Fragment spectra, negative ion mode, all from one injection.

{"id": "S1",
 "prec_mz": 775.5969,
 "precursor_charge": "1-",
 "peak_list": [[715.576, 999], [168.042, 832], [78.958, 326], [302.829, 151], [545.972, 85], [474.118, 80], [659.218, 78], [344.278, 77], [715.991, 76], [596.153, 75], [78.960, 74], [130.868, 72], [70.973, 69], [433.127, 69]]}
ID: Fragments are those of a sphingomyelin. Mass fits SM 36:1;O2, C41H83N2O6P, as [M+HCOO]-. RT = 12.4 min Energy setting: 30.
Peak formulas, by exact mass: 168.042 C4H11NO4P-; 715.576 C40H80N2O6P- loss of C2H4O2

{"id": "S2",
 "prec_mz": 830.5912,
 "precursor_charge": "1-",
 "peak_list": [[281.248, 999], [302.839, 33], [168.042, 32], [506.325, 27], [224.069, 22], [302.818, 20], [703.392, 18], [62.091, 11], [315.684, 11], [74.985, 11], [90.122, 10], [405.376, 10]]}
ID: Likely formula C44H84NO8P ([M+HCOO]-, ion C45H85NO10P-). Likely class: Glycerophospholipids. Estimated probability 0.92. RT = 12.5 min Energy setting: 30.
Peak formulas, by exact mass: 281.248 C18H33O2-

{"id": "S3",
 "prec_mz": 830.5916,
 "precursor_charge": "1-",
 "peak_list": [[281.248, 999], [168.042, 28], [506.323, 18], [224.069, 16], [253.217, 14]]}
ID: Likely formula C44H84NO8P ([M+HCOO]-, ion C45H85NO10P-). Estimated probability 0.93. RT = 12.9 min Energy setting: 30.
Peak formulas, by exact mass: 281.248 C18H33O2-

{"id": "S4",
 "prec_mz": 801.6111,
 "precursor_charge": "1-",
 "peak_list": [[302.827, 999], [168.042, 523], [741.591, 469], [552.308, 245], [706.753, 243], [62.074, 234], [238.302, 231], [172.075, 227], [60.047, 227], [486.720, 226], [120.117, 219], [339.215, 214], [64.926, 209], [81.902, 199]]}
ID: SM 38:2;O2, C43H85N2O6P, [M+HCOO]-; sphingomyelin by its class-specific fragments. RT = 12.9 min Energy setting: 30.
Peak formulas, by exact mass: 168.042 C4H11NO4P-; 172.075 C4H15NO4P-; 741.591 C42H82N2O6P- loss of C2H4O2

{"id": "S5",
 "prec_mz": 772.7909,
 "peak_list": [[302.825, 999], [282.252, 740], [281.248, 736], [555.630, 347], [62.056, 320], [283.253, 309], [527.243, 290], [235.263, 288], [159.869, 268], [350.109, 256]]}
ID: No annotation. RT = 13.0 min Energy setting: 30.

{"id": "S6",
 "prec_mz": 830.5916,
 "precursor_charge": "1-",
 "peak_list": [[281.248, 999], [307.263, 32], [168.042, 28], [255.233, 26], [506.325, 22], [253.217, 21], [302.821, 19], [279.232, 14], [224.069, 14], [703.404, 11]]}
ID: Likely formula C44H84NO8P ([M+HCOO]-, ion C45H85NO10P-). Likely class: Glycerophospholipids. Estimated probability 0.93. RT = 13.1 min Energy setting: 30.
Peak formulas, by exact mass: 281.248 C18H33O2-

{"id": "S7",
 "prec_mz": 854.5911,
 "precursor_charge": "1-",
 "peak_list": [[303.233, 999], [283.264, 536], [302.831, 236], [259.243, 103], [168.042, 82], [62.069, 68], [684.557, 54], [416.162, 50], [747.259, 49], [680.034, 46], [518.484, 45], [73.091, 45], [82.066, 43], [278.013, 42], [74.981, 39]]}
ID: [M+HCOO]- of PC 38:4, C46H84NO8P. Estimated probability 0.93. RT = 13.1 min Energy setting: 30.
Peak formulas, by exact mass: 82.066 C5H8N-; 168.042 C4H11NO4P-; 259.243 C19H31-; 283.264 C18H35O2-; 303.233 C20H31O2-; 416.162 C22H27NO5P-; 684.557 C43H74NO5-

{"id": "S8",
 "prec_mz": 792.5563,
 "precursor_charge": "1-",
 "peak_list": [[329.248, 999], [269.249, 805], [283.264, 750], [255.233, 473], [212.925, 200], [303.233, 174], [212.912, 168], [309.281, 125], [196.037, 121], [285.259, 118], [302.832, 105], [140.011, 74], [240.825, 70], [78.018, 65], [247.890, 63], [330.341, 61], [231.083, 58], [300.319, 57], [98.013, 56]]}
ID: Fragments are those of a phosphatidylethanolamine. Mass fits PE 18:0_22:5, C45H80NO8P, as [M-H]-. Chain lengths come from the fragments; sn-positions and double-bond positions are open. RT = 13.2 min Energy setting: 30.
Peak formulas, by exact mass: 140.011 C2H7NO4P-; 196.037 C5H11NO5P-; 255.233 C16H31O2-; 269.249 C17H33O2-; 283.264 C18H35O2-; 285.259 C21H33-; 303.233 C20H31O2-; 329.248 C22H33O2-

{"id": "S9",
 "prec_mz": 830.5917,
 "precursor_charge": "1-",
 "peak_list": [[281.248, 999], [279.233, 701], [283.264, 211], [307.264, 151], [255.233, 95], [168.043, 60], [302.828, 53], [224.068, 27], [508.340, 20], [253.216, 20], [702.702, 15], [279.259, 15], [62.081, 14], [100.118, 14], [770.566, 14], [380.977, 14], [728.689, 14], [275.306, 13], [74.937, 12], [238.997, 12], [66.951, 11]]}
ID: Likely formula C44H84NO8P ([M+HCOO]-, ion C45H85NO10P-). Likely class: Glycerophospholipids. Estimated probability 0.93. RT = 13.4 min Energy setting: 30.
Peak formulas, by exact mass: 168.043 C4H11NO4P-; 255.233 C16H31O2-; 279.233 C18H31O2-; 281.248 C18H33O2-; 283.264 C18H35O2-; 307.264 C20H35O2-

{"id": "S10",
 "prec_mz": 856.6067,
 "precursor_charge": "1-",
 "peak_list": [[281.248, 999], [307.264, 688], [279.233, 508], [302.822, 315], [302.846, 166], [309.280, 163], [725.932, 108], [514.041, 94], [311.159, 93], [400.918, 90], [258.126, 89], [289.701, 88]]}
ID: Likely formula C46H86NO8P ([M+HCOO]-, ion C47H87NO10P-). Estimated probability 0.91. RT = 13.4 min Energy setting: 30.
Peak formulas, by exact mass: 258.126 C12H21NO3P-; 279.233 C18H31O2-; 281.248 C18H33O2-; 307.264 C20H35O2-; 309.280 C20H37O2-

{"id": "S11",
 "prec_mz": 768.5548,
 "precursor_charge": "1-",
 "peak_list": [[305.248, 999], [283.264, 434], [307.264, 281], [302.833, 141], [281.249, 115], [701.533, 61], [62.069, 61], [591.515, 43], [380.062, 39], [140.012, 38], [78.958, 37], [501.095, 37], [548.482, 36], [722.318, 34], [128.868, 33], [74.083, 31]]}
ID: Lipid: PE 18:0_20:3 (C43H80NO8P, [M-H]-). RT = 13.6 min Energy setting: 30.
Peak formulas, by exact mass: 281.249 C18H33O2-; 283.264 C18H35O2-; 305.248 C20H33O2-; 307.264 C20H35O2-; 591.515 C41H67O2-

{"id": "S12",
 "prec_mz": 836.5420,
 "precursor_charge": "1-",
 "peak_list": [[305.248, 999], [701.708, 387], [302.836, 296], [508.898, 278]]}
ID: [M-H+HCOONa]- of PE 38:3, C43H80NO8P. This ion alone may not settle the call. Estimated probability 0.92. RT = 13.8 min Energy setting: 30.
Peak formulas, by exact mass: 305.248 C20H33O2-

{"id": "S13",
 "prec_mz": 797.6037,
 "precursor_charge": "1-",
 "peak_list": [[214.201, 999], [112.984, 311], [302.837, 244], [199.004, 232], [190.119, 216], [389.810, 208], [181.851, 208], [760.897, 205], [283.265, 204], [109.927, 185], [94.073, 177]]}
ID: No confident match or formula. RT = 13.8 min Energy setting: 30.

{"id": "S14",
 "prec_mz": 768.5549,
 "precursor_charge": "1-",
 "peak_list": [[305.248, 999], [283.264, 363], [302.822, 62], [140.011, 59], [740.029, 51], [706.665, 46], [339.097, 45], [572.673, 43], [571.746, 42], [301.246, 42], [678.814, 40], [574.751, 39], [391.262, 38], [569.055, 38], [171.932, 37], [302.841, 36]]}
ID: Fragments are those of a phosphatidylethanolamine. Mass fits PE 18:0_20:3, C43H80NO8P, as [M-H]-. Chain lengths come from the fragments; sn-positions and double-bond positions are open. RT = 13.9 min Energy setting: 30.
Peak formulas, by exact mass: 283.264 C18H35O2-; 305.248 C20H33O2-

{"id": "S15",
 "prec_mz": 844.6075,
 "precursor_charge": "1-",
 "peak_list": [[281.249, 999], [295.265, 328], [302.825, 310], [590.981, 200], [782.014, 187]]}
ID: The ion is C46H87NO10P-. Likely class: Glycerophospholipids. Estimated probability 0.92. RT = 14.0 min Energy setting: 30.
Peak formulas, by exact mass: 281.249 C18H33O2-; 295.265 C19H35O2-

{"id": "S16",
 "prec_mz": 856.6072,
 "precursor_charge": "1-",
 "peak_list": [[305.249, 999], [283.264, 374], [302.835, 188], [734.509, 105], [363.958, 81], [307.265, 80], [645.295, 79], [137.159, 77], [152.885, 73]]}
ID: [M+HCOO]- of PC 38:3, C46H86NO8P. Estimated probability 0.93. RT = 14.0 min Energy setting: 30.
Peak formulas, by exact mass: 283.264 C18H35O2-; 305.249 C20H33O2-

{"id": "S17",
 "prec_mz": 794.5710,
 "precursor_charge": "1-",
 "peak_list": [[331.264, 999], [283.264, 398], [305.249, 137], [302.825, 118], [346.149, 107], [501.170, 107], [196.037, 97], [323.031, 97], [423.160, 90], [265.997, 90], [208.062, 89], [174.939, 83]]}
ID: [M-H]- of PE 18:0_22:4, C45H82NO8P (rule-based lipid annotation). RT = 14.1 min Energy setting: 30.
Peak formulas, by exact mass: 196.037 C5H11NO5P-; 208.062 C10H10NO4-; 283.264 C18H35O2-; 305.249 C20H33O2-; 323.031 C14H12O7P-; 331.264 C22H35O2-

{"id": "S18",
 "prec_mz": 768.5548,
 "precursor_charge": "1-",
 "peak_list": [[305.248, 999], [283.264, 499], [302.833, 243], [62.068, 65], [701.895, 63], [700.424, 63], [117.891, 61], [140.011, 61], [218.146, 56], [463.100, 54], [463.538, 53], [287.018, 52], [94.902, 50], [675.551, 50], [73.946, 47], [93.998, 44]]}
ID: phosphatidylethanolamine; PE 18:0_20:3; C43H80NO8P; [M-H]-. Double-bond positions are not determined. RT = 14.1 min Energy setting: 30.
Peak formulas, by exact mass: 140.011 C2H7NO4P-; 283.264 C18H35O2-; 305.248 C20H33O2-

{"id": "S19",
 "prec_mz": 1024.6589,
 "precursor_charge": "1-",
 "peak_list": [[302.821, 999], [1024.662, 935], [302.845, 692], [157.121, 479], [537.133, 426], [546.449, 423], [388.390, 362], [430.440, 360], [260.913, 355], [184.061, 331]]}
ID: Unknown. RT = 14.2 min Energy setting: 30.

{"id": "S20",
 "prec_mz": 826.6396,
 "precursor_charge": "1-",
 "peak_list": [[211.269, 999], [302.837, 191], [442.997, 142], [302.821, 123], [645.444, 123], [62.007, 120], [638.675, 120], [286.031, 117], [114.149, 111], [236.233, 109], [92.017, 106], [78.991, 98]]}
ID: No annotation. RT = 14.2 min Energy setting: 30.

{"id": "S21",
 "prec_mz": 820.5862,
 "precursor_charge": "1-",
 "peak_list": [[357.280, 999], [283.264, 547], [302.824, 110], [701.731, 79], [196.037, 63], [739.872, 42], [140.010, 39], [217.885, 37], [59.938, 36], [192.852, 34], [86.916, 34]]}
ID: Level 3: PE 18:0_24:5 | C47H84NO8P | [M-H]-. Double-bond positions are not determined. RT = 14.4 min Energy setting: 30.
Peak formulas, by exact mass: 196.037 C5H11NO5P-; 283.264 C18H35O2-; 357.280 C24H37O2-

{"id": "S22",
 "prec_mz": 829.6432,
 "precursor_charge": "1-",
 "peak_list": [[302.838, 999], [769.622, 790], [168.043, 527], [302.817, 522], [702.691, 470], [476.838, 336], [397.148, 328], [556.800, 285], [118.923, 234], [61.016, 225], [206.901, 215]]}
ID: SM 40:2;O2, C45H89N2O6P, [M+HCOO]-; sphingomyelin by its class-specific fragments. RT = 14.4 min Energy setting: 30.
Peak formulas, by exact mass: 168.043 C4H11NO4P-; 769.622 C44H86N2O6P- loss of C2H4O2

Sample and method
Mass spectrometer: Thermo Q Exactive HF-X Orbitrap
Run details: method: data-dependent MS2, negative mode; run type: pooled QC; material: Hep3B Cells; chromatography: Reversed phase; Thermo Accucore C30 (150 x 2.1mm,2.6um)
Title: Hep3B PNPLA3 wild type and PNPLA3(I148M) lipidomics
